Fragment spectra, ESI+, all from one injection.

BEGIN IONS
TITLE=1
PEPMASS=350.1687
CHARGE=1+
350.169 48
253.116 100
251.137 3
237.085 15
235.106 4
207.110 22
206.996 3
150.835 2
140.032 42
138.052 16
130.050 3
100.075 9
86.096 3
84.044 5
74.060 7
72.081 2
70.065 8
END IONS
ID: Ion C15H25N3NaO5+, likely [M+Na]+ of C15H25N3O5; structure open. Confidence 0.99. Elutes at 233 s.
Assigned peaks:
70.065: C4H8N+
74.060: C3H8NO+
84.044: C4H6NO+
100.075: C5H10NO+
138.052: C5H9NNaO2+
140.032: C4H7NNaO3+
207.110: C9H16N2NaO2+
237.085: C9H14N2NaO4+
253.116: C10H18N2NaO4+ loss of C5H7NO
350.169: precursor

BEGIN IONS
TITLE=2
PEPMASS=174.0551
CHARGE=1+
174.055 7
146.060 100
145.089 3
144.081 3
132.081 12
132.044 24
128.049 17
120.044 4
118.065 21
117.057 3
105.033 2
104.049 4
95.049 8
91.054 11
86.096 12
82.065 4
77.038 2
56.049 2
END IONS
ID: Composition C10H8NO2+; not identified further. May be an in-source fragment. Confidence 1.00. Elutes at 232 s.
Assigned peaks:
91.054: C7H7+ loss of C3HNO2
118.065: C8H8N+ loss of C2O2
128.049: C9H6N+ loss of CH2O2
132.044: C8H6NO+ loss of C2H2O
146.060: C9H8NO+ loss of CO
174.055: precursor

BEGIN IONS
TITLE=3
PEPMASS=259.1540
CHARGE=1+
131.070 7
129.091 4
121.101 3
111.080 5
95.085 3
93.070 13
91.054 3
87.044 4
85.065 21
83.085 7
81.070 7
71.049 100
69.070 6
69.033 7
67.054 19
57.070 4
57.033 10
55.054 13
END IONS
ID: Ion C13H23O5+, likely [M+H]+ of C13H22O5; structure open. Confidence 0.83. Elutes at 234 s.
Assigned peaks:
55.054: C4H7+
57.033: C3H5O+
67.054: C5H7+
69.033: C4H5O+
69.070: C5H9+
71.049: C4H7O+
81.070: C6H9+
83.085: C6H11+
85.065: C5H9O+
93.070: C7H9+
111.080: C7H11O+
129.091: C7H13O2+
131.070: C6H11O3+

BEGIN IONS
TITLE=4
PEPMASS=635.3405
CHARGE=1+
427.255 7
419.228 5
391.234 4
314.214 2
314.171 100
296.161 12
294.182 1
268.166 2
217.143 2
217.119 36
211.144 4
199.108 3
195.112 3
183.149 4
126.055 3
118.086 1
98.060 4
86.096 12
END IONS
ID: Ion C30H47N6O9+, likely [M+H]+ of C30H46N6O9; structure open. Likely class: Polypeptides. Confidence 0.94. Elutes at 229 s.
Assigned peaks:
86.096: C5H12N+
211.144: C11H19N2O2+
217.119: C9H17N2O4+
296.161: C14H22N3O4+
314.171: C14H24N3O5+
391.234: C20H31N4O4+
427.255: C20H35N4O6+
Ranked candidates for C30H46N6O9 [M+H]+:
CC(C)CC(NC(=O)C1CCCN1C(=O)C1CCC(=O)N1)C(=O)N1CCCC1C(=O)N1CCCC1C(=O)NC(C(=O)O)C(C)O (in silico), p=0.13
CCC(C)C(NC(=O)C1CCCN1C(=O)C1CCC(=O)N1)C(=O)N1CCCC1C(=O)N1CCCC1C(=O)NC(C(=O)O)C(C)O (in silico), p=0.03
none of these, p=0.84

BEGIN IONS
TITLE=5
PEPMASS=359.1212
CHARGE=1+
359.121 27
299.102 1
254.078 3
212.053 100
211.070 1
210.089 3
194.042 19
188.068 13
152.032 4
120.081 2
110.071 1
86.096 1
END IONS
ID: Ion C16H20N2NaO6+, likely [M+Na]+ of C16H20N2O6; structure open. Likely class: Carboxylic acids and derivatives. Another ion of the same compound would help confirm this. Confidence 0.92. Elutes at 235 s.
Assigned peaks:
152.032: C5H7NNaO3+
188.068: C9H11NNaO2+
194.042: C7H9NNaO4+
212.053: C7H11NNaO5+
359.121: precursor

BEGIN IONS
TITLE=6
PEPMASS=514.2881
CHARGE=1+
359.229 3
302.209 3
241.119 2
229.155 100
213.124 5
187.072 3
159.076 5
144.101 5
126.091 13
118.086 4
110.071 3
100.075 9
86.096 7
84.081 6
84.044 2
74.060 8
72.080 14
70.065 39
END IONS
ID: Ion C23H40N5O8+, likely [M+H]+ of C23H39N5O8; structure open. Confidence 0.92. Elutes at 235 s.
Assigned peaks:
70.065: C4H8N+
72.080: C4H10N+
74.060: C3H8NO+
84.081: C5H10N+
86.096: C5H12N+
100.075: C5H10NO+
126.091: C7H12NO+
144.101: C7H14NO2+
159.076: C6H11N2O3+
213.124: C10H17N2O3+
229.155: C11H21N2O3+

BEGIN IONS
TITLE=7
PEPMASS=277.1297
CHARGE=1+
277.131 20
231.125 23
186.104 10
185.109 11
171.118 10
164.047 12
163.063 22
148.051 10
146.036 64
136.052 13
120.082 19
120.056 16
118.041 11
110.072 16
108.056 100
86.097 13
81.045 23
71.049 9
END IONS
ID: Ion C13H17N4O3+, likely [M+H]+ of C13H16N4O3; structure open. Likely class: Carboxylic acids and derivatives. Confidence 0.94. Elutes at 234 s.
Assigned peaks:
71.049: C4H7O+
81.045: C4H5N2+
86.097: C5H12N+
108.056: C5H6N3+
110.072: C5H8N3+
118.041: C6H4N3+
120.056: C6H6N3+
120.082: C8H10N+
136.052: C8H8O2+•
146.036: C9H6O2+•
163.063: C9H9NO2+•
164.047: C9H8O3+•
277.131: precursor

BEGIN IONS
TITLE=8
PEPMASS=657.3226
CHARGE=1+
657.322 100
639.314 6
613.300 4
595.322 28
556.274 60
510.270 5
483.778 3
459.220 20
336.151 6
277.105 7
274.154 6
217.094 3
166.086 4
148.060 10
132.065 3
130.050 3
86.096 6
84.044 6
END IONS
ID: Ion C30H46N6NaO9+, likely [M+Na]+ of C30H46N6O9; structure open. Likely class: Polypeptides. Confidence 0.95. Elutes at 229 s.
Assigned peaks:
84.044: C4H6NO+
86.096: C5H12N+
130.050: C5H8NO3+
132.065: C5H10NO3+
166.086: C9H12NO2+
336.151: C11H22N5O7+
556.274: C26H39N5NaO7+
595.322: C29H44N6NaO6+ loss of CH2O3
657.322: precursor
Ranked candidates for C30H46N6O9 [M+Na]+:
CC(C)CC(NC(=O)C1CCCN1C(=O)C1CCC(=O)N1)C(=O)N1CCCC1C(=O)N1CCCC1C(=O)NC(C(=O)O)C(C)O (in silico), p=0.13
CCC(C)C(NC(=O)C1CCCN1C(=O)C1CCC(=O)N1)C(=O)N1CCCC1C(=O)N1CCCC1C(=O)NC(C(=O)O)C(C)O (in silico), p=0.07
none of these, p=0.80

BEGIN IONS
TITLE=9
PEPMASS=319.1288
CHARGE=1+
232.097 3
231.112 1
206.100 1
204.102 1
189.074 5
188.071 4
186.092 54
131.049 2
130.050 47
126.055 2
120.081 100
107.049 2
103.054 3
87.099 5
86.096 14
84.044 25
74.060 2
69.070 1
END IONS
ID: Composition C16H19N2O5+; not identified further. Likely class: Carboxylic acids and derivatives. Confidence 0.93. Elutes at 236 s.
Assigned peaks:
84.044: C4H6NO+
86.096: C5H12N+
120.081: C8H10N+
130.050: C5H8NO3+
186.092: C12H12NO+
Ranked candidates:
CC(=O)NC(CCC(=O)NC(Cc1ccccc1)C(=O)O)C(=O)O as [M+H-H2O]+ (in silico), p=0.13
CC(=O)NC(Cc1ccccc1)C(=O)NC(CCC(=O)O)C(=O)O as [M+H-H2O]+, p=0.07
CC(=O)NC(Cc1ccccc1)C(=O)N1C(=O)CCC1C(=O)O as [M+H]+ (in silico), p=0.04
none of these, p=0.76

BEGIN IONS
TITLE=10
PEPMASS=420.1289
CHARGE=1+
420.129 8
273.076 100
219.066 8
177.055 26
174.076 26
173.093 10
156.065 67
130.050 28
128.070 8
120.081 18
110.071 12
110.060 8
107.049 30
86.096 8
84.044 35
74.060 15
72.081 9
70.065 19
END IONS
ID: Level 4: C20H22NO9+. Elutes at 229 s.
Assigned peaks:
70.065: C4H8N+
72.081: C4H10N+
74.060: C3H8NO+
84.044: C4H6NO+
86.096: C5H12N+
107.049: C7H7O+
110.060: C6H8NO+
120.081: C8H10N+
128.070: C6H10NO2+
130.050: C5H8NO3+
156.065: C7H10NO3+
174.076: C7H12NO4+
177.055: C10H9O3+
219.066: C12H11O4+
273.076: C15H13O5+
420.129: precursor

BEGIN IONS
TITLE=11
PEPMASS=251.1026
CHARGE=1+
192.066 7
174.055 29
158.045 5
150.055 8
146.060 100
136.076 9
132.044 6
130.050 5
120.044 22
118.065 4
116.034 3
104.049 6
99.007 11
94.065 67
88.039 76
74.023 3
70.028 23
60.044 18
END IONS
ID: [M+H]+ of C12H14N2O4; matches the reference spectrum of O=C(O)C(CC(=O)c1ccccc1N)NC(C)=O. Elutes at 232 s.
Assigned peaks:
60.044: C2H6NO+
70.028: C3H4NO+
74.023: C2H4NO2+
88.039: C3H6NO2+
94.065: C6H8N+ (piece *c1ccccc1N)
99.007: C4H3O3+
104.049: C7H6N+
116.034: C4H6NO3+ (piece *C(NC(C)=O)C(=O)O)
120.044: C7H6NO+ (piece *C(=O)c1ccccc1N)
130.050: C5H8NO3+ (piece *CC(NC(C)=O)C(=O)O)
132.044: C8H6NO+
136.076: C8H10NO+ (piece *CC(=O)c1ccccc1N)
146.060: C9H8NO+
150.055: C8H8NO2+
158.045: C6H8NO4+ (piece *C(=O)CC(NC(C)=O)C(=O)O)
174.055: C10H8NO2+ loss of C2H7NO2
192.066: C10H10NO3+ (piece *C(CC(=O)c1ccccc1N)C(=O)O)

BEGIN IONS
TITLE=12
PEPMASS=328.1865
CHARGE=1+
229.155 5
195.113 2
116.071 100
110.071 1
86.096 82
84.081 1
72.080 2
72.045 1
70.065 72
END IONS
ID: Ion C15H26N3O5+, likely [M+H]+ of C15H25N3O5; structure open. Confidence 1.00. Elutes at 234 s.
Assigned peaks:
70.065: C4H8N+
86.096: C5H12N+
116.071: C5H10NO2+
229.155: C11H21N2O3+ loss of C4H5NO2

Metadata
Organism or sample type: Amycolatopsis japonicum
MS platform: Orbitrap ID-X
Preparation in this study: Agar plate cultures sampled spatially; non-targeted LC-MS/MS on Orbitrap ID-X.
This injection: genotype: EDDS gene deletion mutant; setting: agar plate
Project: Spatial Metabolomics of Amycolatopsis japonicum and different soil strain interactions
